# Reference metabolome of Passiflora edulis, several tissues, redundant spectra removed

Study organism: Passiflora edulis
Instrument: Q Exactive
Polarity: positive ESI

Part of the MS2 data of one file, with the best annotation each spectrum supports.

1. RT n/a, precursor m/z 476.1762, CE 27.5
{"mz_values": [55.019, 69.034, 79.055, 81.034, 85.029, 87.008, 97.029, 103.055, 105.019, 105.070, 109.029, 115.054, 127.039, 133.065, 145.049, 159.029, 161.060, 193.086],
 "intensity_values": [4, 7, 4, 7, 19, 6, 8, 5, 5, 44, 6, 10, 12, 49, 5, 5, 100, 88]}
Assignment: C20H30NO12+; most likely C20H26O12 as [M+NH4]+. No structure assigned. Likely class: Organooxygen compounds. (p = 0.99).
Structure candidates for C20H26O12 [M+NH4]+, most likely first: COc1cc(C=CCO)cc(OC)c1OC1OC(COC(=O)CC(=O)O)C(O)C(O)C1O (in silico), p=0.20; other, p=0.80

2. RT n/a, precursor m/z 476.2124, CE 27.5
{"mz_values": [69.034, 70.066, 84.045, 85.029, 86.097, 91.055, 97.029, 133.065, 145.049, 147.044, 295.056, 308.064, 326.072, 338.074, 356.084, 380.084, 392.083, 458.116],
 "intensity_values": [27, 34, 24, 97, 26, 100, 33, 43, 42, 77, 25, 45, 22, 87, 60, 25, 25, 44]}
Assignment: Ion formula C21H34NO11+; adduct and structure open. (p = 0.93)

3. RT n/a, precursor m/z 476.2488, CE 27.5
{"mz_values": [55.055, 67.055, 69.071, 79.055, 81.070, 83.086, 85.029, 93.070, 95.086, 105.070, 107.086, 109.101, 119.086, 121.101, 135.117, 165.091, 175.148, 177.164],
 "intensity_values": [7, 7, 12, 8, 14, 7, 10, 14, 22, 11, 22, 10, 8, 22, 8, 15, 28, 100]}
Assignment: C22H38NO10+; most likely C22H34O10 as [M+NH4]+. No structure assigned. (p = 0.96)

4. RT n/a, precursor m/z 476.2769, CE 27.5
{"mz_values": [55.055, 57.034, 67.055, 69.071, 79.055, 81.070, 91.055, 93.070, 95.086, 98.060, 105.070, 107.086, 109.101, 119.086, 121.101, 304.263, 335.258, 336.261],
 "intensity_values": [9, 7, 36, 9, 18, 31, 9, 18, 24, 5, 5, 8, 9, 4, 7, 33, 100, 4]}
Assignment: lysophosphatidylethanolamine; LPE 18:3; C23H42NO7P; [M+H]+. The chain is known only by its carbons and double bonds.

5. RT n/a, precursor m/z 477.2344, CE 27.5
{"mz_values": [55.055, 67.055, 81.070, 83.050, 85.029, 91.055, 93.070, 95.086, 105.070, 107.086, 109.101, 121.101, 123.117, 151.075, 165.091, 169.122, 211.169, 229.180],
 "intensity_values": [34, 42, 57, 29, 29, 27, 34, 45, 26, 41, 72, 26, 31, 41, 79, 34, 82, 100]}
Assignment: Ion formula C22H37O11+; adduct and structure open. (p = 0.93)

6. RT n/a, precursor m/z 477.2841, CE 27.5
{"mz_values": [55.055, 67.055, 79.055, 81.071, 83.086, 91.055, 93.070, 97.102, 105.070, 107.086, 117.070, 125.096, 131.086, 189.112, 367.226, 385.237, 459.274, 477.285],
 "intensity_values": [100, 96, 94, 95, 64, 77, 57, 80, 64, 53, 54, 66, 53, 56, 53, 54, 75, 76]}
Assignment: Ion formula C27H41O7+; adduct and structure open. (p = 0.95)

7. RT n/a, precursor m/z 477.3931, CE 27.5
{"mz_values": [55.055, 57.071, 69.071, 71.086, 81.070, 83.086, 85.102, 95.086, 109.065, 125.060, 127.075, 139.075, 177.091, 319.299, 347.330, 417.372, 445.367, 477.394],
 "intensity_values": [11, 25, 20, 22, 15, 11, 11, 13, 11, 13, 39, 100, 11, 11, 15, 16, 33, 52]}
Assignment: Ion formula C30H53O4+; adduct and structure open. (p = 0.98)

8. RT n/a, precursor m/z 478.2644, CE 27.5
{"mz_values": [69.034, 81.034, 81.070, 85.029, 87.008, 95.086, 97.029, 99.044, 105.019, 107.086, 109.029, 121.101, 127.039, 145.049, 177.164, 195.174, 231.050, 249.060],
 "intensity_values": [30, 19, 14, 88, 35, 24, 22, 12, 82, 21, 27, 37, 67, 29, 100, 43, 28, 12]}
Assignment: C22H40NO10+; most likely C22H36O10 as [M+NH4]+. No structure assigned. (p = 0.95)
